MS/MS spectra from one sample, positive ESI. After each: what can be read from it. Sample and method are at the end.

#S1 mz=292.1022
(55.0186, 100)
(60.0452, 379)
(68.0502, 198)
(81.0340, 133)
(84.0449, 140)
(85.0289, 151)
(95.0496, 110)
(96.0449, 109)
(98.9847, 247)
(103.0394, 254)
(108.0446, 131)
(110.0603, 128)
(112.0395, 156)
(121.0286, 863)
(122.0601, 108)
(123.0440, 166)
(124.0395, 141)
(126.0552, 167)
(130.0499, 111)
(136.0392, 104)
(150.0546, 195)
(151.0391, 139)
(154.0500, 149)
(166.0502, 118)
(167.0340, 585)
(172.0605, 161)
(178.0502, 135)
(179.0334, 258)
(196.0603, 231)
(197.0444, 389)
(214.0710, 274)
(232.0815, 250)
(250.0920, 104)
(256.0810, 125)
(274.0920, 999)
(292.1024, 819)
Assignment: Neutral formula C11H19NO9 ([M+H-H2O]+); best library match N-acetylneuraminate, SMILES CC(=O)NC1C(O)CC(O)(C(=O)O)OC1C(O)C(O)CO. Compound class: Organooxygen compounds. tR 705 s.
Assigned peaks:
  60.0452 C2H6NO+
  68.0502 C4H6N+
  81.0340 C5H5O+
  84.0449 C4H6NO+
  85.0289 C4H5O2+
  103.0394 C4H7O3+
  108.0446 C6H6NO+
  110.0603 C6H8NO+
  112.0395 C5H6NO2+
  121.0286 C7H5O2+
  122.0601 C7H8NO+
  123.0440 C7H7O2+
  124.0395 C6H6NO2+
  126.0552 C6H8NO2+
  130.0499 C5H8NO3+
  136.0392 C7H6NO2+
  150.0546 C8H8NO2+
  151.0391 C8H7O3+
  154.0500 C7H8NO3+
  166.0502 C8H8NO3+
  167.0340 C8H7O4+
  172.0605 C7H10NO4+
  178.0502 C9H8NO3+
  179.0334 C9H7O4+
  196.0603 C9H10NO4+ (C2H8O4 lost)
  197.0444 C9H9O5+ (C2H9NO3 lost)
  214.0710 C9H12NO5+ (C2H6O3 lost)
  232.0815 C9H14NO6+ (C2H4O2 lost)
  250.0920 C9H16NO7+ (C2H2O lost)
  256.0810 C11H14NO6+ (2 H2O lost)
  274.0920 C11H16NO7+ (H2O lost)
  292.1024 precursor

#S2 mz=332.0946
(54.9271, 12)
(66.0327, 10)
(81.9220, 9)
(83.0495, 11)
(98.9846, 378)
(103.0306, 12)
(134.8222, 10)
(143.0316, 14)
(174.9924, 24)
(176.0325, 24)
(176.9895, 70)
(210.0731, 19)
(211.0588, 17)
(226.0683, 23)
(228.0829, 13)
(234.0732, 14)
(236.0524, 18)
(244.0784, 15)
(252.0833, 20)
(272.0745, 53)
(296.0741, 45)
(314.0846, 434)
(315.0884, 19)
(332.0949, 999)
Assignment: Level 3: C11H19NO9 | [M+Na]+ | N-acetylneuraminate or isomer | CC(=O)NC1C(O)CC(O)(C(=O)O)OC1C(O)C(O)CO. Compound class: Organic oxygen compounds / Organooxygen compounds. tR 705 s.
Assigned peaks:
  143.0316 C4H8NaO4+
  210.0731 C8H13NNaO4+
  226.0683 C8H13NNaO5+
  244.0784 C8H15NNaO6+ (C3H4O3 lost)
  272.0745 C9H15NNaO7+ (C2H4O2 lost)
  314.0846 C11H17NNaO8+ (H2O lost)
  332.0949 precursor

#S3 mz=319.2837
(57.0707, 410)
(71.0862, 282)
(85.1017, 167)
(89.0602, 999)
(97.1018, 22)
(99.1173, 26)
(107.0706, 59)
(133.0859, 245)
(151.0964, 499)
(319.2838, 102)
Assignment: Putatively Triethylene Glycol Monododecyl Ether (C18H38O4, [M+H]+): CCCCCCCCCCCCOCCOCCOCCO Chain isomers are possible. tR 723 s.
Assigned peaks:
  57.0707 C4H9+
  71.0862 C5H11+
  85.1017 C6H13+
  97.1018 C7H13+
  99.1173 C7H15+
  107.0706 C4H11O3+
  151.0964 C6H15O4+
  319.2838 precursor

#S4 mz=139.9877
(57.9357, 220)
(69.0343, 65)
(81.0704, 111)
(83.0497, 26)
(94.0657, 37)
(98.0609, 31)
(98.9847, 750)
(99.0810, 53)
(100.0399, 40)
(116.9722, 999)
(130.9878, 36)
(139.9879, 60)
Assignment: Unknown. tR 731 s.

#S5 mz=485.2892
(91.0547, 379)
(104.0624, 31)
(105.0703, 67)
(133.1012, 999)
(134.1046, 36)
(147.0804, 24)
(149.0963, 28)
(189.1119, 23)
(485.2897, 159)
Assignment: [M+H]+ of C29H40O6; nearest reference CCCc1ccc(C2OC(C(O)CO)C3OC(c4ccc(CCC)cc4)OC(CCC)C3O2)cc1, or a close isomer. Belongs to Benzene and substituted derivatives. tR 731 s.
Assigned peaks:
  91.0547 C7H7+
  105.0703 C8H9+
  133.1012 C10H13+
  147.0804 C10H11O+
  149.0963 C10H13O+
  485.2897 precursor

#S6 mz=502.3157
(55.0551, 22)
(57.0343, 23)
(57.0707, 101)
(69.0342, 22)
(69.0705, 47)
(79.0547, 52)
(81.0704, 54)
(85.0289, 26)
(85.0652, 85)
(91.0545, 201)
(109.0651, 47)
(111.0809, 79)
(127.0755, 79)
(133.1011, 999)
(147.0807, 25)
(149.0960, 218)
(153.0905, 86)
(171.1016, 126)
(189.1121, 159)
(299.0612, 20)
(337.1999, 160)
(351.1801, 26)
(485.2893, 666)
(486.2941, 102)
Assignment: [M+NH4]+ of C29H40O6; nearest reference CCCc1ccc(C2OC(C(O)CO)C3OC(c4ccc(CCC)cc4)OC(CCC)C3O2)cc1, or a close isomer. Compound class: Benzenoids / Benzene and substituted derivatives. tR 731 s.
Assigned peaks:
  79.0547 C6H7+
  85.0652 C5H9O+
  91.0545 C7H7+
  109.0651 C7H9O+
  133.1011 C10H13+
  147.0807 C10H11O+
  149.0960 C10H13O+
  153.0905 C9H13O2+
  171.1016 C9H15O3+
  189.1121 C9H17O4+
  485.2893 C29H41O6+ (NH3 lost)

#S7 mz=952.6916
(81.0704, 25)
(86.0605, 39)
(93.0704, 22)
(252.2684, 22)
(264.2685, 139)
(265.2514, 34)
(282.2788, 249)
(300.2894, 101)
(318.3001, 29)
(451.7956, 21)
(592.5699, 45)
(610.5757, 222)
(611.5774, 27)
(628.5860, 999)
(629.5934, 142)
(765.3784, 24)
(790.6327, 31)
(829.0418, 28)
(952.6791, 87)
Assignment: [M+H]+ of Hex2Cer 38:0;O4, C50H97NO15. (p = 0.98). tR 744 s.
Assigned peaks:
  264.2685 C18H34N+
  282.2788 C18H36NO+
  300.2894 C18H38NO2+
  610.5757 C38H76NO4+
  628.5860 C38H78NO5+

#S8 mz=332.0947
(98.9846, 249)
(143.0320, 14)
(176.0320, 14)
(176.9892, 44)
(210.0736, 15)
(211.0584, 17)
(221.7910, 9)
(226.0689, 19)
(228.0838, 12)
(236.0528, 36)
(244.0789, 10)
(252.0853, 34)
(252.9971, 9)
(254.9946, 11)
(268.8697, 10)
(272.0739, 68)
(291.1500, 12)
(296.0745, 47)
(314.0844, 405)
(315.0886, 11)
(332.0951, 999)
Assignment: Level 3: C11H19NO9 | [M+Na]+ | N-acetylneuraminate or isomer | O=C(C)NC1C(O)CC(O)(C(=O)O)OC1C(O)C(O)CO. (Organooxygen compounds). tR 746 s.
Assigned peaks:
  143.0320 C4H8NaO4+
  210.0736 C8H13NNaO4+
  211.0584 C8H12NaO5+
  226.0689 C8H13NNaO5+
  244.0789 C8H15NNaO6+ (C3H4O3 lost)
  252.0853 C10H15NNaO5+ (CH4O4 lost)
  272.0739 C9H15NNaO7+ (C2H4O2 lost)
  314.0844 C11H17NNaO8+ (H2O lost)
  332.0951 precursor

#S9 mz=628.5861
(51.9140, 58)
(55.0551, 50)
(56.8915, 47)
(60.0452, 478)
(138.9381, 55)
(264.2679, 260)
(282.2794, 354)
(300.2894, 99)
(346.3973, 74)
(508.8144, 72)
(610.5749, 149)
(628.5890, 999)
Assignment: Likely formula C38H77NO5 ([M+H]+, ion C38H78NO5+). Likely class: Sphingolipids. (p = 0.94). tR 751 s.
Assigned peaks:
  55.0551 C4H7+
  60.0452 C2H6NO+
  264.2679 C18H34N+
  282.2794 C18H36NO+
  300.2894 C18H38NO2+
  628.5890 precursor

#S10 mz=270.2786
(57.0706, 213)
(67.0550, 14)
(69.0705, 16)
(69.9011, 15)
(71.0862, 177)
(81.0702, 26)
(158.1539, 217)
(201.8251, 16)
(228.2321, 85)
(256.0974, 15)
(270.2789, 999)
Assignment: Likely formula C17H35NO ([M+H]+, ion C17H36NO+). (p = 0.95). tR 789 s.
Chance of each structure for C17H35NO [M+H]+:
  0.28 N,N-bis(2-ethylhexyl)formamide, CCCCC(CC)CN(C=O)CC(CC)CCCC
  0.06 N,N-dioctylformamide, CCCCCCCCN(C=O)CCCCCCCC
  0.04 N-octylnonanamide, CCCCCCCCNC(=O)CCCCCCCC
  0.62 other
Assigned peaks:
  57.0706 C4H9+
  67.0550 C5H7+
  69.0705 C5H9+
  71.0862 C5H11+
  81.0702 C6H9+
  158.1539 C9H20NO+
  228.2321 C14H30NO+ (C3H6 lost)
  270.2789 precursor

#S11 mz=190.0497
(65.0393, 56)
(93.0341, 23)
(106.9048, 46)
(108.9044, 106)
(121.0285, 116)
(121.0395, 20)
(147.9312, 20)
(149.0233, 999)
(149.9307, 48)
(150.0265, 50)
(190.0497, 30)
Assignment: Composition C10H8NO3+; not identified further. (p = 0.99). tR 796 s.
Assigned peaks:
  65.0393 C5H5+
  121.0285 C7H5O2+ (C3H3NO lost)
  149.0233 C8H5O3+ (C2H3N lost)
  190.0497 precursor

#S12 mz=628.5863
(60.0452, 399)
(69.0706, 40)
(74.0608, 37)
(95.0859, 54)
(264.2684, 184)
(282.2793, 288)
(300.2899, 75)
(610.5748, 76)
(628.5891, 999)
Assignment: Likely formula C38H77NO5 ([M+H]+, ion C38H78NO5+). Likely class: Sphingolipids. (p = 0.96). tR 805 s.
Assigned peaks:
  60.0452 C2H6NO+
  69.0706 C5H9+
  74.0608 C3H8NO+
  95.0859 C7H11+
  264.2684 C18H34N+
  282.2793 C18H36NO+
  300.2899 C18H38NO2+
  628.5891 precursor

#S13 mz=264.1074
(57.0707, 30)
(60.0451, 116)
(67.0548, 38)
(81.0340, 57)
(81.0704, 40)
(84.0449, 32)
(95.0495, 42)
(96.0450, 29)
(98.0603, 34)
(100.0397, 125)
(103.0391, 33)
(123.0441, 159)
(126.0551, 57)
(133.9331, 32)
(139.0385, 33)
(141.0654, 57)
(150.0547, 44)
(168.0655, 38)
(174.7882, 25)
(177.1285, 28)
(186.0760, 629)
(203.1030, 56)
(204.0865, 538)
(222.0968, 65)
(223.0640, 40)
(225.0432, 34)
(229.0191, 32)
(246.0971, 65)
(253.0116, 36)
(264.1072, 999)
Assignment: Likely formula C10H17NO7 ([M+H]+, ion C10H18NO7+). (p = 0.84). tR 817 s.
Assigned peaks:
  57.0707 C4H9+
  60.0451 C2H6NO+
  67.0548 C5H7+
  81.0340 C5H5O+
  81.0704 C6H9+
  84.0449 C4H6NO+
  95.0495 C6H7O+
  96.0450 C5H6NO+
  98.0603 C5H8NO+
  100.0397 C4H6NO2+
  103.0391 C4H7O3+
  123.0441 C7H7O2+
  126.0551 C6H8NO2+
  139.0385 C7H7O3+
  150.0547 C8H8NO2+
  168.0655 C8H10NO3+ (C2H8O4 lost)
  186.0760 C8H12NO4+ (C2H6O3 lost)
  204.0865 C8H14NO5+ (C2H4O2 lost)
  222.0968 C8H16NO6+ (C2H2O lost)
  246.0971 C10H16NO6+ (H2O lost)
  264.1072 precursor

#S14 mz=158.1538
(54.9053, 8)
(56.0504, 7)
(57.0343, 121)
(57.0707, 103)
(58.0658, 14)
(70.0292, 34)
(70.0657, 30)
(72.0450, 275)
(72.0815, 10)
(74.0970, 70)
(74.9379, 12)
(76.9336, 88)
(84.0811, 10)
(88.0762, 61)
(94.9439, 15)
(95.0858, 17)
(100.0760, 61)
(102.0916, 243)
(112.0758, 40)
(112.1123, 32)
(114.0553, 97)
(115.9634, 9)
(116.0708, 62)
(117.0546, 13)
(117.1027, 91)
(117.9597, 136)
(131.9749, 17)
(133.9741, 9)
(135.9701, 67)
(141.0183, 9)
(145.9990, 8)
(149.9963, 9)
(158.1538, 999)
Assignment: Likely formula C9H19NO ([M+H]+, ion C9H20NO+). (p = 0.93). tR 828 s.
Chance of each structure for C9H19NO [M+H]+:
  0.08 isovaleryl diethylamide, CCN(CC)C(=O)CC(C)C
  0.04 N,N-diethylpentanamide, CCCCC(=O)N(CC)CC
  0.03 N-(2-methylpropyl)pentanamide, CCCCC(=O)NCC(C)C
  0.85 other
Assigned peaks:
  57.0343 C3H5O+
  57.0707 C4H9+
  58.0658 C3H8N+
  70.0657 C4H8N+ (C5H12O lost)
  72.0450 C3H6NO+ (C6H14 lost)
  74.0970 C4H12N+ (C5H8O lost)
  88.0762 C4H10NO+ (C5H10 lost)
  95.0858 C7H11+ (C2H9NO lost)
  100.0760 C5H10NO+ (C4H10 lost)
  102.0916 C5H12NO+ (C4H8 lost)
  112.1123 C7H14N+ (C2H6O lost)
  158.1538 precursor

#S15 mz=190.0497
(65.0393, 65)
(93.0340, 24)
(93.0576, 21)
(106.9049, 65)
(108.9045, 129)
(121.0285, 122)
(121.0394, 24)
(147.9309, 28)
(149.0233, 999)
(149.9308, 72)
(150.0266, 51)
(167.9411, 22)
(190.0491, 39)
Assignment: Composition C10H8NO3+; not identified further. (p = 0.99). tR 833 s.
Assigned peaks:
  65.0393 C5H5+
  121.0285 C7H5O2+ (C3H3NO lost)
  149.0233 C8H5O3+ (C2H3N lost)
  190.0491 precursor

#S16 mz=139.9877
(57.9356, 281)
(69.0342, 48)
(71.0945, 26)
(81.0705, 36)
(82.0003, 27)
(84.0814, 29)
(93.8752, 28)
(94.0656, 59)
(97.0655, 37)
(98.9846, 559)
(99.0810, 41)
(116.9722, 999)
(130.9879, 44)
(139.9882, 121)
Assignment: Unassigned. tR 838 s.

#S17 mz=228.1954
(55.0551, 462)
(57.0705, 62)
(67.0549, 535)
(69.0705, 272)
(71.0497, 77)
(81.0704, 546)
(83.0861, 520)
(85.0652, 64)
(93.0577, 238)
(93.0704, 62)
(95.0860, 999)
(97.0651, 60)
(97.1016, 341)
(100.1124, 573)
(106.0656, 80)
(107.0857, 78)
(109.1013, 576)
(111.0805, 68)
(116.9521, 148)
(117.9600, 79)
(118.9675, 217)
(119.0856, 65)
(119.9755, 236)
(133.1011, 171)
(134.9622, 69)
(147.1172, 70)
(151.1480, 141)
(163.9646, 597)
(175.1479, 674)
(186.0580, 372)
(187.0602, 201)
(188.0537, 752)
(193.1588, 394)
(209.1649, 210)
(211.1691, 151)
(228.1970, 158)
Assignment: Composition C13H26NO2+; not identified further. (p = 0.99). tR 842 s.
Assigned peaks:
  55.0551 C4H7+
  57.0705 C4H9+
  67.0549 C5H7+
  69.0705 C5H9+
  71.0497 C4H7O+
  81.0704 C6H9+
  83.0861 C6H11+
  85.0652 C5H9O+
  93.0577 C6H7N+•
  93.0704 C7H9+
  95.0860 C7H11+
  97.0651 C6H9O+
  97.1016 C7H13+
  100.1124 C6H14N+
  106.0656 C7H8N+
  107.0857 C8H11+
  109.1013 C8H13+
  111.0805 C7H11O+
  119.0856 C9H11+
  133.1011 C10H13+ (C3H13NO2 lost)
  147.1172 C11H15+ (C2H11NO2 lost)
  151.1480 C11H19+ (C2H7NO2 lost)
  175.1479 C13H19+ (2 H2O + NH3 lost)
  193.1588 C13H21O+ (H2O + NH3 lost)
  211.1691 C13H23O2+ (NH3 lost)
  228.1970 precursor

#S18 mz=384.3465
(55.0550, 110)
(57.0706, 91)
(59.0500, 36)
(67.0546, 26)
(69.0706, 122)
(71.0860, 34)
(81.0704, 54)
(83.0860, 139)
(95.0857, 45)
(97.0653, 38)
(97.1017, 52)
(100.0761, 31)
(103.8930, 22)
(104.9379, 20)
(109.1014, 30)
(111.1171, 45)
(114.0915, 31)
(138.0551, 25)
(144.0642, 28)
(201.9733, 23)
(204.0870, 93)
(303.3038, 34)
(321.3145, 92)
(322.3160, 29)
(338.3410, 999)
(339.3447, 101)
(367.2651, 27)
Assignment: Likely formula C23H45NO3 ([M+H]+, ion C23H46NO3+). Likely class: Fatty Acyls. (p = 0.97). tR 849 s.
Assigned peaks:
  55.0550 C4H7+
  57.0706 C4H9+
  69.0706 C5H9+
  81.0704 C6H9+
  83.0860 C6H11+
  95.0857 C7H11+
  97.1017 C7H13+
  111.1171 C8H15+
  321.3145 C22H41O+ (CH5NO2 lost)
  338.3410 C22H44NO+ (CH2O2 lost)

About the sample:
Study design: Arabidopsis Col-0 plants were locally inoculated with avirulent or virulent Pseudomonas syringae, or MgCl2 as control, to induce systemic acquired resistance. Metabolomics of local infected leaves and uninfected distal leaves was compared.
Sample metadata: run type: blank
Study: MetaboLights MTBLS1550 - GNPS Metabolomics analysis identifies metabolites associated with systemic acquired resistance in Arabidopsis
